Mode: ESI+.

spec = Spectrum(id="S1", precursor=210.1123, charge_state="1+", ms2=[(91.0548, 2, "C7H7+ (loss of C4H9NO3)"), (109.0651, 6, "C7H9O+ (loss of C4H7NO2)"), (121.0650, 8, "C8H9O+ (loss of C3H7NO2)"), (137.0597, 100, "C8H9O2+ (loss of C3H7NO)"), (147.0804, 4, "C10H11O+ (loss of CH5NO2)"), (149.0960, 5, "C10H13O+ (loss of CH3NO2)"), (164.1069, 54, "C10H14NO+ (loss of CH2O2)"), (193.0859, 25, "C11H13O3+ (loss of NH3)"), (210.1119, 6, "C11H16NO3+ (precursor)")])
ID: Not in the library, but it fragments like 2-amino-3-(4-methoxyphenyl)propanoic acid (COc1ccc(CC(N)C(=O)O)cc1) offset by +14.0157 = +CH2. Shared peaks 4, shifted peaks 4. Likely C11H15NO3, observed as [M+H]+. Likely change: one more CH2 (methylated form or homolog). The link is tentative. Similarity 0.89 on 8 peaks. RT = 160 s

spec = Spectrum(id="S2", precursor=169.0970, charge_state="1+", ms2=[(81.0704, 5, "C6H9+ (loss of C2H4N2O2)"), (95.0861, 5, "C7H11+ (loss of CH2N2O2)"), (105.0702, 2), (109.0650, 15, "C7H9O+ (loss of CH4N2O)"), (109.0763, 7, "C6H9N2+ (loss of C2H4O2)"), (111.0443, 3), (123.0806, 8), (127.0754, 2), (137.0710, 100, "C7H9N2O+ (loss of CH4O)"), (151.0754, 11), (169.0973, 40, "C8H13N2O2+ (precursor)")])
ID: Likely formula C8H12N2O2 ([M+H]+, ion C8H13N2O2+). RT = 162 s.
Structure candidates for C8H12N2O2 [M+H]+, most likely first: 0.17 methyl 4-amino-1-ethylpyrrole-2-carboxylate, CCn1cc(N)cc1C(=O)OC; 0.83 none of these

spec = Spectrum(id="S3", precursor=203.0814, charge_state="1+", ms2=[(83.0497, 3), (85.0288, 3), (116.0496, 4), (130.0654, 3), (134.0600, 15, "C8H8NO+ (loss of C3H3NO)"), (157.0762, 6, "C10H9N2+ (loss of CH2O2)"), (157.1009, 3), (161.0953, 3), (175.0867, 100, "C10H11N2O+ (loss of CO)"), (175.1117, 4), (203.0816, 81, "C11H11N2O2+ (precursor)")])
ID: The ion is C11H11N2O2+. RT = 168 s

spec = Spectrum(id="S4", precursor=254.1133, charge_state="1+", ms2=[(105.0704, 3), (119.0606, 5, "C7H7N2+ (loss of C4H9NO4)"), (124.0761, 3), (138.0550, 23, "C7H8NO2+ (loss of C4H8N2O2)"), (149.0710, 11, "C8H9N2O+ (loss of C3H7NO3)"), (151.0963, 4), (152.0705, 25, "C8H10NO2+ (loss of C3H6N2O2)"), (153.0784, 100, "C8H11NO2+•"), (165.0658, 26, "C8H9N2O2+ (loss of C3H7NO2)"), (166.0737, 5), (177.0548, 2), (180.0656, 4), (180.1133, 3), (182.0498, 5), (196.0976, 3), (208.1105, 4), (212.0924, 3), (254.1142, 84, "C11H16N3O4+ (precursor)")])
ID: The ion is C11H16N3O4+. RT = 170 s

spec = Spectrum(id="S5", precursor=286.0917, charge_state="1+", ms2=[(84.0814, 3), (86.0970, 3), (102.0556, 6, "C4H8NO2+ (loss of C8H8O5)"), (113.0240, 3), (116.0709, 5, "C5H10NO2+ (loss of C7H6O5)"), (121.0286, 61, "C7H5O2+ (loss of C5H11NO5)"), (127.0872, 4), (130.0502, 3), (138.0552, 3), (143.1180, 3), (148.0603, 23, "C5H10NO4+ (loss of C7H6O3)"), (155.0816, 3), (156.1382, 16), (166.0709, 100, "C5H12NO5+ (loss of C7H4O2)"), (250.2169, 3), (268.0808, 11), (268.2266, 4), (286.0880, 3)])
ID: Likely formula C12H15NO7 ([M+H]+, ion C12H16NO7+). RT = 175 s

spec = Spectrum(id="S6", precursor=336.2027, charge_state="1+", ms2=[(97.0765, 5, "C5H9N2+"), (99.0191, 2), (114.1028, 66, "C5H12N3+"), (115.0868, 5, "C5H11N2O+"), (121.0650, 16, "C8H9O+"), (131.1292, 92, "C5H15N4+"), (139.0867, 6, "C7H11N2O+ (loss of C9H15N3O2)"), (140.0706, 5, "C7H10NO2+ (loss of C9H16N4O)"), (140.0817, 3), (141.0658, 7, "C6H9N2O2+ (loss of C10H17N3O)"), (157.0971, 2), (182.0923, 23, "C8H12N3O2+ (loss of C8H14N2O)"), (199.1189, 87, "C8H15N4O2+ (loss of C8H11NO)"), (206.0814, 2), (276.1704, 4, "C15H22N3O2+ (loss of CH4N2O)"), (277.1541, 5), (290.1010, 2), (336.2033, 100, "C16H26N5O3+ (precursor)")])
ID: Likely formula C16H25N5O3 ([M+H]+, ion C16H26N5O3+). RT = 178 s.
Structure candidates for C16H25N5O3 [M+H]+, most likely first: 0.18 N=C(N)NCCCCNC(=O)CC(=O)NCCc1ccc(O)cc1 (in silico); 0.82 none of these

spec = Spectrum(id="S7", precursor=389.2391, charge_state="1+", ms2=[(84.0815, 8, "C5H10N+"), (86.0968, 4, "C5H12N+"), (112.0760, 100, "C6H10NO+"), (129.1026, 5, "C6H13N2O+"), (132.1024, 2), (212.1396, 2), (215.1393, 3), (230.1500, 19, "C10H20N3O3+ (loss of C7H13NO3)"), (233.1494, 4), (240.1340, 7, "C11H18N3O3+ (loss of C6H15NO3)"), (258.1449, 20, "C11H20N3O4+ (loss of C6H13NO2)"), (371.2291, 3), (389.2428, 3, "C17H33N4O6+ (precursor)")])
ID: Likely formula C17H32N4O6 ([M+H]+, ion C17H33N4O6+). RT = 178 s

spec = Spectrum(id="S8", precursor=282.2060, charge_state="1+", ms2=[(82.0656, 3), (85.0654, 4, "C5H9O+ (loss of C11H19NO2)"), (98.0970, 6, "C6H12N+ (loss of C10H16O3)"), (110.0968, 12, "C7H12N+ (loss of C9H16O3)"), (113.0601, 4, "C6H9O2+ (loss of C10H19NO)"), (132.0655, 2), (136.1120, 8, "C9H14N+ (loss of C7H14O3)"), (149.0960, 3), (154.1226, 100, "C9H16NO+ (loss of C7H12O2)"), (167.1066, 6, "C10H15O2+ (loss of C6H13NO)"), (218.1546, 2), (238.1921, 4), (264.1956, 52, "C16H26NO2+ (loss of H2O)"), (282.2065, 64, "C16H28NO3+ (precursor)")])
ID: Likely formula C16H27NO3 ([M+H]+, ion C16H28NO3+). RT = 178 s

spec = Spectrum(id="S9", precursor=248.1643, charge_state="1+", ms2=[(99.0920, 1), (186.0911, 3, "C12H12NO+ (loss of C3H10O)"), (214.1225, 1, "C14H16NO+ (loss of CH6O)"), (215.1305, 1), (233.1409, 19, "C14H19NO2+•"), (248.1647, 100, "C15H22NO2+ (precursor)")])
ID: The ion is C15H22NO2+. RT = 180 s.
Structure candidates for C15H21NO2 [M+H]+, most likely first: 0.10 1-butyl-6,7-dimethoxy-3,4-dihydroisoquinoline, CCCCC1=NCCc2cc(OC)c(OC)cc21; 0.03 Naxagolide, CCCN1CCOC2c3cc(O)ccc3CCC21; 0.87 none of these

spec = Spectrum(id="S10", precursor=337.1755, charge_state="1+", ms2=[(205.1338, 20, "C12H17N2O+ (loss of C5H8O4)"), (217.1337, 31, "C13H17N2O+ (loss of C4H8O4)"), (218.1176, 8, "C13H16NO2+ (loss of C4H9NO3)"), (232.1216, 4), (233.1284, 5, "C13H17N2O2+ (loss of C4H8O3)"), (234.1250, 7, "C14H18O3+•"), (235.1447, 5, "C13H19N2O2+ (loss of C4H6O3)"), (245.1284, 46, "C14H17N2O2+ (loss of C3H8O3)"), (246.1124, 15, "C14H16NO3+ (loss of C3H9NO2)"), (259.1440, 10, "C15H19N2O2+ (loss of C2H6O3)"), (263.1389, 16, "C14H19N2O3+ (loss of C3H6O2)"), (264.1229, 10, "C14H18NO4+ (loss of C3H7NO)"), (274.1317, 4), (287.1387, 22, "C16H19N2O3+ (loss of CH6O2)"), (305.1494, 29, "C16H21N2O4+ (loss of CH4O)"), (319.1661, 15, "C17H23N2O4+ (loss of H2O)"), (319.9974, 4), (337.1776, 100, "C17H25N2O5+ (precursor)")])
ID: Tentative composition C17H25N2O5+. RT = 190 s

spec = Spectrum(id="S11", precursor=342.2021, charge_state="1+", ms2=[(82.0657, 71, "C5H8N+"), (86.0970, 6, "C5H12N+"), (112.0760, 2), (128.0709, 3), (132.1019, 3), (138.0911, 4), (155.1180, 3), (165.1022, 34, "C9H13N2O+ (loss of C7H15NO4)"), (167.0815, 4), (183.1128, 100, "C9H15N2O2+ (loss of C7H13NO3)"), (193.0971, 26, "C10H13N2O2+ (loss of C6H15NO3)"), (197.1282, 5, "C10H17N2O2+ (loss of C6H11NO3)"), (211.1076, 51, "C10H15N2O3+ (loss of C6H13NO2)"), (215.1391, 2), (233.1478, 2), (243.1336, 3), (324.1914, 18, "C16H26N3O4+ (loss of H2O)")])
ID: The ion is C16H28N3O5+. RT = 192 s

spec = Spectrum(id="S12", precursor=238.1435, charge_state="1+", ms2=[(79.0548, 3), (81.0704, 16, "C6H9+ (loss of C7H11NO3)"), (91.0547, 100, "C7H7+ (loss of C6H13NO3)"), (98.0605, 3), (99.0444, 2), (120.0809, 4, "C8H10N+ (loss of C5H10O3)"), (129.0699, 12, "C10H9+ (loss of C3H11NO3)"), (141.0698, 4), (143.0854, 26, "C11H11+ (loss of C2H9NO3)"), (157.1011, 50, "C12H13+ (loss of CH7NO3)"), (159.1167, 4, "C12H15+ (loss of CH5NO3)"), (167.0853, 6, "C13H11+ (loss of H9NO3)"), (175.1116, 4), (185.0959, 21, "C13H13O+ (loss of 2 H2O + NH3)"), (202.1225, 18, "C13H16NO+ (loss of 2 H2O)"), (203.1068, 3), (220.1330, 74, "C13H18NO2+ (loss of H2O)"), (238.1433, 55, "C13H20NO3+ (precursor)")])
ID: Likely formula C13H19NO3 ([M+H]+, ion C13H20NO3+). RT = 194 s

spec = Spectrum(id="S13", precursor=295.1649, charge_state="1+", ms2=[(121.0652, 3, "C8H9O+ (loss of C7H14N2O3)"), (126.0917, 3), (136.0757, 38, "C8H10NO+ (loss of C7H13NO3)"), (138.0910, 9, "C8H12NO+ (loss of C7H11NO3)"), (140.0707, 4, "C7H10NO2+ (loss of C8H13NO2)"), (152.0708, 4, "C8H10NO2+ (loss of C7H13NO2)"), (161.0963, 4, "C11H13O+ (loss of C4H10N2O3)"), (175.1120, 3), (184.0992, 4), (216.1247, 6), (221.1178, 6, "C13H17O3+ (loss of C2H6N2O)"), (227.1178, 32, "C14H15N2O+ (loss of CH8O3)"), (245.1284, 85, "C14H17N2O2+ (loss of CH6O2)"), (259.1467, 4), (263.1391, 40, "C14H19N2O3+ (loss of CH4O)"), (277.1124, 3), (277.1538, 5), (295.1674, 100, "C15H23N2O4+ (precursor)")])
ID: Tentative composition C15H23N2O4+. RT = 198 s

spec = Spectrum(id="S14", precursor=366.1657, charge_state="1+", ms2=[(86.0971, 6, "C5H12N+"), (112.0760, 87, "C6H10NO+"), (115.0871, 8, "C5H11N2O+"), (120.0811, 13, "C8H10N+"), (129.1023, 9, "C6H13N2O+"), (142.0477, 7), (143.1180, 12, "C7H15N2O+"), (152.0321, 6), (156.0655, 100, "C7H10NO3+"), (173.0933, 5, "C7H13N2O3+ (loss of C10H11NO3)"), (233.1652, 4, "C14H21N2O+ (loss of C3H3NO5)"), (253.1152, 21), (276.1706, 22, "C15H22N3O2+ (loss of C2H2O4)"), (304.1643, 5), (322.1754, 10), (348.1522, 6), (348.1879, 6), (366.1607, 33)])
ID: Likely formula C17H23N3O6 ([M+H]+, ion C17H24N3O6+). RT = 199 s

spec = Spectrum(id="S15", precursor=400.2174, charge_state="1+", ms2=[(87.0446, 15, "C4H7O2+"), (89.0602, 7, "C4H9O2+"), (103.0393, 100, "C4H7O3+"), (103.0757, 11, "C5H11O2+"), (121.0858, 3), (131.0701, 5, "C6H11O3+"), (133.0861, 6, "C6H13O3+"), (147.0651, 23, "C6H11O4+"), (163.0960, 5, "C7H15O4+"), (191.0913, 11, "C8H15O5+"), (207.1226, 8, "C9H19O5+ (loss of C7H15NO5)"), (235.1174, 13, "C10H19O6+ (loss of C6H15NO4)"), (279.1436, 34, "C12H23O7+ (loss of C4H11NO3)"), (309.1543, 16, "C13H25O8+ (loss of C3H9NO2)"), (341.1183, 4), (342.1217, 23), (355.1594, 12, "C14H27O10+ (loss of C2H7N)"), (400.2221, 14, "C16H34NO10+ (precursor)")])
ID: Likely formula C16H30O10 ([M+NH4]+, ion C16H34NO10+). RT = 206 s.
Structure candidates for C16H30O10 [M+NH4]+, most likely first: 0.14 COC(=O)CCOCCOCCOCCOCCOCCOCC(=O)O; 0.11 CCOC(=O)COCCOCCOCCOCCOCCOCC(=O)O (in silico); 0.75 none of these

spec = Spectrum(id="S16", precursor=445.2768, charge_state="1+", ms2=[(113.0712, 8, "C5H9N2O+"), (115.0868, 49, "C5H11N2O+"), (116.0708, 12, "C5H10NO2+"), (133.0972, 15, "C5H13N2O2+"), (143.1178, 100, "C7H15N2O+"), (159.0763, 53, "C6H11N2O3+"), (169.1334, 9, "C9H17N2O+"), (171.1126, 96, "C8H15N2O2+"), (176.1028, 39, "C6H14N3O3+"), (214.1548, 28, "C10H20N3O2+"), (225.1595, 17, "C12H21N2O2+"), (232.1654, 9, "C10H22N3O3+"), (258.1446, 69, "C11H20N3O4+ (loss of C8H17N3O2)"), (270.1808, 35, "C13H24N3O3+ (loss of C6H13N3O3)"), (275.1711, 33, "C11H23N4O4+ (loss of C8H14N2O2)"), (384.2601, 10, "C18H34N5O4+ (loss of CH3NO2)"), (402.2708, 31, "C18H36N5O5+ (loss of HNCO)"), (445.2768, 15, "C19H37N6O6+ (precursor)")])
ID: Likely formula C19H36N6O6 ([M+H]+, ion C19H37N6O6+). RT = 210 s

spec = Spectrum(id="S17", precursor=467.2587, charge_state="1+", ms2=[(138.0530, 2), (140.0682, 7, "C5H11NNaO2+"), (150.0525, 3, "C6H9NNaO2+"), (181.0581, 1), (193.0949, 2), (198.0848, 10, "C6H13N3NaO3+"), (211.1052, 27, "C8H16N2NaO3+"), (264.1681, 13), (292.1627, 3), (310.1735, 66), (406.2425, 6, "C18H33N5NaO4+ (loss of CH3NO2)"), (424.2523, 5, "C18H35N5NaO5+ (loss of HNCO)"), (450.2321, 71, "C19H33N5NaO6+ (loss of NH3)"), (467.2588, 100, "C19H36N6NaO6+ (precursor)")])
ID: Likely formula C19H36N6O6 ([M+Na]+, ion C19H36N6NaO6+). RT = 210 s

spec = Spectrum(id="S18", precursor=344.1855, charge_state="1+", ms2=[(84.0812, 2, "C5H10N+"), (86.0971, 3, "C5H12N+"), (89.0604, 5), (121.0286, 15, "C7H5O2+"), (133.0857, 4), (146.0606, 2, "C9H8NO+ (loss of C11H18O3)"), (176.0704, 2, "C10H10NO2+ (loss of C10H16O2)"), (177.0791, 3, "C10H11NO2+•"), (177.1125, 1), (208.9998, 5), (263.1278, 2, "C15H19O4+ (loss of C5H7N)"), (282.1469, 1), (285.0664, 4), (291.1240, 2), (309.1315, 2), (326.1404, 4), (327.1398, 1), (344.1862, 100, "C20H26NO4+ (precursor)")])
ID: The ion is C20H26NO4+. RT = 212 s

spec = Spectrum(id="S19", precursor=229.1433, charge_state="1+", ms2=[(93.0703, 7, "C7H9+ (loss of C5H12O4)"), (95.0496, 74, "C6H7O+ (loss of C6H14O3)"), (95.0860, 4, "C7H11+ (loss of C5H10O4)"), (99.0444, 100, "C5H7O2+ (loss of C7H14O2)"), (107.0859, 4), (109.0651, 28, "C7H9O+ (loss of C5H12O3)"), (109.1014, 3), (111.0806, 4), (133.1012, 8, "C10H13+ (loss of C2H8O4)"), (135.0805, 15, "C9H11O+ (loss of C3H10O3)"), (151.1117, 14, "C10H15O+ (loss of C2H6O3)"), (153.0910, 24, "C9H13O2+ (loss of C3H8O2)"), (157.0834, 3), (169.1222, 34, "C10H17O2+ (loss of C2H4O2)"), (175.1116, 4), (193.1221, 4), (211.1324, 8, "C12H19O3+ (loss of H2O)")])
ID: Likely formula C12H20O4 ([M+H]+, ion C12H21O4+). RT = 213 s

spec = Spectrum(id="S20", precursor=371.2272, charge_state="1+", ms2=[(87.0446, 4, "C4H7O2+"), (89.0602, 100, "C4H9O2+"), (133.0860, 55, "C6H13O3+"), (177.1122, 10, "C8H17O4+ (loss of C8H18O5)"), (371.2267, 2, "C16H35O9+ (precursor)")])
ID: The ion is C16H35O9+. RT = 215 s

spec = Spectrum(id="S21", precursor=294.1445, charge_state="1+", ms2=[(87.0445, 1), (91.0547, 5, "C7H7+"), (97.0288, 4, "C5H5O2+ (loss of C9H15N3O2)"), (147.0915, 1), (161.0947, 1), (162.1025, 31, "C9H12N3+ (loss of C5H8O4)"), (174.1025, 7, "C10H12N3+ (loss of C4H8O4)"), (186.1025, 2, "C11H12N3+ (loss of C3H8O4)"), (188.1192, 1), (202.1438, 2), (204.1131, 9, "C11H14N3O+ (loss of C3H6O3)"), (208.1329, 2, "C12H18NO2+ (loss of C2H2N2O2)"), (216.1129, 4, "C12H14N3O+ (loss of C2H6O3)"), (234.1235, 26, "C12H16N3O2+ (loss of C2H4O2)"), (258.1236, 1), (276.1343, 16, "C14H18N3O3+ (loss of H2O)"), (294.1444, 100, "C14H20N3O4+ (precursor)")])
ID: Likely formula C14H19N3O4 ([M+H]+, ion C14H20N3O4+). Class: Benzimidazoles. RT = 216 s

spec = Spectrum(id="S22", precursor=462.2905, charge_state="1+", ms2=[(83.0497, 3), (86.0972, 5), (87.0445, 25, "C4H7O2+"), (89.0602, 100, "C4H9O2+"), (99.0449, 5, "C5H7O2+"), (101.0601, 18, "C5H9O2+"), (103.0395, 13, "C4H7O3+"), (113.0600, 4), (131.0708, 4, "C6H11O3+"), (133.0860, 81, "C6H13O3+"), (145.0858, 22, "C7H13O3+"), (177.1122, 10, "C8H17O4+"), (207.1229, 3), (213.0905, 3), (232.0832, 3), (262.1799, 24), (401.2424, 3), (445.2638, 23, "C19H41O11+ (loss of NH3)")])
ID: The ion is C19H44NO11+. RT = 217 s

spec = Spectrum(id="S23", precursor=210.1487, charge_state="1+", ms2=[(91.0547, 6, "C7H7+ (loss of C5H13NO2)"), (95.0496, 6, "C6H7O+ (loss of C6H13NO)"), (107.0858, 10, "C8H11+ (loss of C4H9NO2)"), (109.0652, 4), (109.1014, 3), (119.0493, 6), (133.1013, 2), (135.0804, 27, "C9H11O+ (loss of C3H9NO)"), (151.0753, 59, "C9H11O2+ (loss of C3H9N)"), (151.1116, 69, "C10H15O+ (loss of C2H5NO)"), (168.1017, 3), (193.1222, 100, "C12H17O2+ (loss of NH3)"), (210.1465, 2)])
ID: The ion is C12H20NO2+. RT = 218 s

spec = Spectrum(id="S24", precursor=191.0848, charge_state="1+", ms2=[(78.0378, 9, "C2H8NS+ (loss of C5H7NO2)"), (91.0546, 4), (102.0376, 18, "C4H8NS+ (loss of C3H7NO2)"), (103.0216, 55, "C4H7OS+ (loss of C3H8N2O)"), (114.0379, 16, "C5H8NS+ (loss of C2H7NO2)"), (114.0552, 100, "C5H8NO2+ (loss of C2H7NS)"), (117.0698, 3), (120.0479, 59, "C4H10NOS+ (loss of C3H5NO)"), (131.0638, 13, "C5H11N2S+ (loss of C2H4O2)"), (131.0856, 5), (132.0478, 17, "C5H10NOS+ (loss of C2H5NO)"), (145.1012, 9), (149.0742, 49, "C5H13N2OS+ (loss of C2H2O)"), (149.0959, 4), (163.1114, 3), (173.0945, 4), (174.0583, 13, "C7H12NO2S+ (loss of NH3)"), (191.0847, 42, "C7H15N2O2S+ (precursor)")])
ID: The ion is C7H15N2O2S+. RT = 224 s

spec = Spectrum(id="S25", precursor=172.1330, charge_state="1+", ms2=[(81.0704, 1, "C6H9+ (loss of C3H9NO2)"), (84.0449, 1, "C4H6NO+ (loss of C5H12O)"), (84.0813, 1, "C5H10N+ (loss of C4H8O2)"), (85.0290, 1, "C4H5O2+ (loss of C5H13N)"), (93.0704, 1, "C7H9+ (loss of C2H9NO2)"), (95.0860, 14, "C7H11+ (loss of C2H7NO2)"), (98.0605, 8, "C5H8NO+ (loss of C4H10O)"), (109.1015, 4, "C8H13+ (loss of CH5NO2)"), (112.0760, 22, "C6H10NO+ (loss of C3H8O)"), (112.1118, 1), (119.0859, 1), (126.1279, 1, "C8H16N+ (loss of CH2O2)"), (130.9663, 1), (137.0960, 3, "C9H13O+ (loss of H2O + NH3)"), (148.9767, 1), (154.0954, 1), (154.1226, 19, "C9H16NO+ (loss of H2O)"), (172.1331, 100, "C9H18NO2+ (precursor)")])
ID: The ion is C9H18NO2+. RT = 225 s

spec = Spectrum(id="S26", precursor=289.1545, charge_state="1+", ms2=[(90.9773, 7), (95.0497, 3), (107.0860, 4, "C8H11+ (loss of C8H10N2O3)"), (121.1012, 3), (173.0796, 3), (173.0957, 2), (183.1168, 2), (201.1409, 6), (202.1229, 7, "C13H16NO+ (loss of C3H5NO2)"), (229.1336, 80, "C14H17N2O+ (loss of C2H4O2)"), (230.1176, 24, "C14H16NO2+ (loss of C2H5NO)"), (248.1285, 3), (253.1332, 3), (257.1275, 3), (271.0068, 2), (271.1083, 9), (271.1441, 40, "C16H19N2O2+ (loss of H2O)"), (289.1550, 100, "C16H21N2O3+ (precursor)")])
ID: The ion is C16H21N2O3+. RT = 228 s

spec = Spectrum(id="S27", precursor=235.0940, charge_state="1+", ms2=[(105.0703, 6, "C8H9+ (loss of C3H7NaO4)"), (119.0856, 7, "C9H11+ (loss of C2H5NaO4)"), (131.0857, 5, "C10H11+ (loss of CH5NaO4)"), (133.1012, 6, "C10H13+ (loss of CH3NaO4)"), (135.0801, 4, "C9H11O+ (loss of C2H5NaO3)"), (147.0806, 7, "C10H11O+ (loss of CH5NaO3)"), (147.1167, 5), (157.1012, 5), (161.0959, 6, "C11H13O+ (loss of H3NaO3)"), (171.1167, 5), (175.0751, 5, "C11H11O2+ (loss of H5NaO2)"), (175.1117, 11), (177.0521, 42, "C8H10NaO3+ (loss of C3H6O)"), (189.1263, 9), (203.1179, 15), (217.0846, 6, "C11H14NaO3+ (loss of H2O)"), (217.1189, 7), (235.0932, 100, "C11H16NaO4+ (precursor)")])
ID: Likely formula C11H16O4 ([M+Na]+, ion C11H16NaO4+). RT = 233 s

spec = Spectrum(id="S28", precursor=338.1497, charge_state="1+", ms2=[(154.0498, 1, "C7H8NO3+ (loss of C12H12N2)"), (160.0753, 1, "C10H10NO+ (loss of C9H10N2O2)"), (168.0655, 2, "C8H10NO3+ (loss of C11H10N2)"), (188.0703, 1), (206.0811, 1, "C11H12NO3+ (loss of C8H8N2)"), (216.1019, 1, "C13H14NO2+ (loss of C6H6N2O)"), (221.1077, 1, "C15H13N2+ (loss of C4H7NO3)"), (230.1182, 1, "C14H16NO2+ (loss of C5H4N2O)"), (248.0934, 1), (265.0969, 13, "C16H13N2O2+ (loss of C3H7NO)"), (266.1047, 11, "C16H14N2O2+•"), (276.1597, 1), (292.1554, 1), (293.0919, 17, "C17H13N2O3+ (loss of C2H7N)"), (294.1690, 1), (302.1418, 1), (320.1505, 1), (338.1498, 100, "C19H20N3O3+ (precursor)")])
ID: [M+H]+ of C19H19N3O3: Zolpidem carboxylic acid, Cc1ccc2nc(-c3ccc(C(=O)O)cc3)c(CC(=O)N(C)C)n2c1, or an isomer much like it. RT = 238 s.
Structure candidates for C19H19N3O3 [M+H]+, most likely first: 0.30 Zolpidem carboxylic acid, Cc1ccc2nc(-c3ccc(C(=O)O)cc3)c(CC(=O)N(C)C)n2c1; 0.25 Cc1ccc(-c2nc3ccc(C(=O)O)cn3c2CC(=O)N(C)C)cc1; 0.45 none of these

spec = Spectrum(id="S29", precursor=248.1278, charge_state="1+", ms2=[(108.0481, 2), (128.1070, 2), (146.0602, 4), (159.0678, 75, "C10H9NO+•"), (160.0757, 100, "C10H10NO+ (loss of C4H8O2)"), (160.1123, 2), (173.0834, 3), (176.0703, 5, "C10H10NO2+ (loss of C4H8O)"), (184.1335, 6), (188.1069, 19, "C12H14NO+ (loss of C2H4O2)"), (190.0862, 2), (202.1227, 34, "C13H16NO+ (loss of CH2O2)"), (212.1073, 7, "C14H14NO+ (loss of 2 H2O)"), (230.1175, 73, "C14H16NO2+ (loss of H2O)"), (248.1307, 11, "C14H18NO3+ (precursor)")])
ID: Likely formula C14H17NO3 ([M+H]+, ion C14H18NO3+). RT = 239 s

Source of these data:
Source given for the study: environmental samples
MS platform: Q Exactive
Preparation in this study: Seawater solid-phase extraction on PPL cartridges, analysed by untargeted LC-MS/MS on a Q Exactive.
Extract: PPL solid-phase extraction
Material: coastal sea water DOM
Project: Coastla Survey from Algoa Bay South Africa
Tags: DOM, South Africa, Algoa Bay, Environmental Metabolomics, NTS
